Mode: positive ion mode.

Spectrum(spectrum=1, pepmass=480.3906, chargeState="1+", Mz=[103.075, 117.055, 133.086, 161.081, 267.144, 295.209, 313.220], intensity=[545, 9999, 764, 1019, 986, 1081, 425], label=["C5H11O2+", "C5H9O3+", "", "C7H13O4+", "C11H23O7+", "", ""])
Annotation: C25H54NO7+; most likely C25H50O7 as [M+NH4]+. No structure assigned. Likely class: Carboxylic acids and derivatives. RT 9.7 min.
Possible structures for C25H50O7 [M+NH4]+ (probability): CCCCCCCCCCCCCCOCCOCCOCCOCCOCC(=O)OC (in silico) 0.22; not listed 0.78

Spectrum(spectrum=2, pepmass=512.3860, chargeState="1+", Mz=[294.197, 295.181, 312.208, 476.363, 494.375, 512.385], intensity=[4531, 5922, 5248, 753, 9999, 3342], label=["C19H24N3+", "C19H23N2O+", "C19H26N3O+", "C31H46N3O+ (2 H2O lost)", "C31H48N3O2+ (H2O lost)", "C31H50N3O3+ (precursor)"])
Annotation: Ion formula probably C31H50N3O3+. RT 10.4 min.

Spectrum(spectrum=3, pepmass=355.3694, chargeState="1+", Mz=[324.327, 338.343, 355.370], intensity=[5239, 1130, 9999], label=["C21H42NO+ (CH5N lost)", "C22H44NO+ (NH3 lost)", "C22H47N2O+ (precursor)"])
Annotation: C22H47N2O+; most likely C22H46N2O as [M+H]+. No structure assigned. RT 11.0 min.
Possible structures for C22H46N2O [M+H]+ (probability): N-[3-(methylamino)propyl]octadecanamide, CCCCCCCCCCCCCCCCCC(=O)NCCCNC 0.16; not listed 0.84

Spectrum(spectrum=4, pepmass=730.5480, chargeState="1+", Mz=[244.228, 292.301, 310.311, 518.494, 536.505, 554.517, 712.543], intensity=[1315, 1105, 1753, 965, 9999, 339, 308], label=["C14H30NO2+", "C20H38N+", "C20H40NO+", "C34H64NO2+", "C34H66NO3+ (C6H10O7 lost)", "", ""])
Annotation: C40H76NO10+; most likely C40H75NO10 as [M+H]+. No structure assigned. Likely class: Sphingolipids. RT 12.3 min.
Possible structures for C40H75NO10 [M+H]+ (probability): CCCCCCC=CCCCCCCCCCC(O)C(COC1OC(C(=O)O)C(O)C(O)C1O)NC(=O)C(O)CCCCCCCCCCCC 0.45; not listed 0.55

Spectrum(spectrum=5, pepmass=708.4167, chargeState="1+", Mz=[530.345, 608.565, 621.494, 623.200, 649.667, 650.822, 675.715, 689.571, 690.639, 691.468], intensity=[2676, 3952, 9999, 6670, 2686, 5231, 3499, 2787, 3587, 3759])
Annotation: No annotation. RT 12.4 min.

Spectrum(spectrum=6, pepmass=398.3636, chargeState="1+", Mz=[312.326, 338.342, 356.353, 398.364], intensity=[159, 2380, 80, 9999], label=["C20H42NO+ (C4H6O2 lost)", "C22H44NO+ (C2H4O2 lost)", "", "C24H48NO3+ (precursor)"])
Annotation: The ion is C24H48NO3+. Likely class: Carboxylic acids and derivatives. RT 12.8 min.

Spectrum(spectrum=7, pepmass=744.5630, chargeState="1+", Mz=[244.228, 306.316, 324.327, 532.510, 550.521, 568.531, 726.553], intensity=[1286, 984, 1538, 920, 9999, 452, 369], label=["C14H30NO2+", "C21H40N+", "C21H42NO+", "C35H66NO2+", "C35H68NO3+ (C6H10O7 lost)", "C35H70NO4+ (C6H8O6 lost)", ""])
Annotation: C41H78NO10+; most likely C41H77NO10 as [M+H]+. No structure assigned. Likely class: Sphingolipids. RT 13.6 min.
Possible structures for C41H77NO10 [M+H]+ (probability): CCCCCCCCCCCCC(O)C(=O)NC(COC1OC(C(=O)O)C(O)C(O)C1O)C(O)CCCCCCCCCC1CC1CCCCCC 0.50; not listed 0.50

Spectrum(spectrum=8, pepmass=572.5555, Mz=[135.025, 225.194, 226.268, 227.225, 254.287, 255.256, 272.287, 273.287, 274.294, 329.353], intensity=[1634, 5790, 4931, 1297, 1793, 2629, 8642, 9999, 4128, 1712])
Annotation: Unknown. RT 15.8 min.

Spectrum(spectrum=9, pepmass=762.5314, chargeState="1+", Mz=[184.074, 237.222, 577.520, 621.489], intensity=[9999, 709, 2927, 4670], label=["C5H15NO4P+", "C16H29O+", "C37H69O4+ (C3H8NO6P lost)", "C37H68NO4P+•"])
Annotation: C40H77NO10P+; most likely C40H76NO10P as [M+H]+. No structure assigned. Likely class: Glycerophospholipids. RT 18.2 min.

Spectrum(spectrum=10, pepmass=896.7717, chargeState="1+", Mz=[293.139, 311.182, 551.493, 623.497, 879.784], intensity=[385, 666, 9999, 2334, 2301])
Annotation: The ion is C57H102NO6+. Likely class: Glycerolipids. RT 27.5 min.

Spectrum(spectrum=11, pepmass=782.7249, chargeState="1+", Mz=[481.455, 495.469, 509.496, 523.501, 537.513, 551.524, 565.503, 579.556, 723.477], intensity=[607, 1918, 9975, 8280, 9999, 1478, 1443, 371, 712], label=["", "", "C33H65O3+", "", "", "", "", "", ""])
Annotation: The ion is C48H96NO6+. Likely class: Glycerolipids. RT 27.6 min.

Spectrum(spectrum=12, pepmass=902.8178, chargeState="1+", Mz=[575.558, 577.605, 601.544, 603.596, 605.594, 629.620, 631.715, 867.822, 885.789], intensity=[468, 1066, 2069, 9999, 1627, 1282, 365, 396, 3711], label=["", "", "C39H71NO3+•", "", "", "", "", "", ""])
Annotation: The ion is C57H108NO6+. RT 28.3 min.

Spectrum(spectrum=13, pepmass=988.9281, chargeState="1+", Mz=[577.579, 603.535, 605.566, 631.651, 661.725, 687.688, 689.646, 715.663, 717.752, 971.793], intensity=[2959, 3557, 2634, 441, 811, 2724, 9999, 2973, 488, 2651], label=["", "C39H71O4+", "", "", "C46H93O+", "", "C45H85O4+", "C47H87O4+", "C49H97O2+", ""])
Annotation: The ion is C63H122NO6+. Likely class: Glycerolipids. RT 30.0 min.

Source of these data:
Species: Homo sapiens
Instrument: LTQ Orbitrap Velos
Sample: treatment: viral protein NSP4 plasmid; material: cells; time: 48 h; strain: HEK293T
Project: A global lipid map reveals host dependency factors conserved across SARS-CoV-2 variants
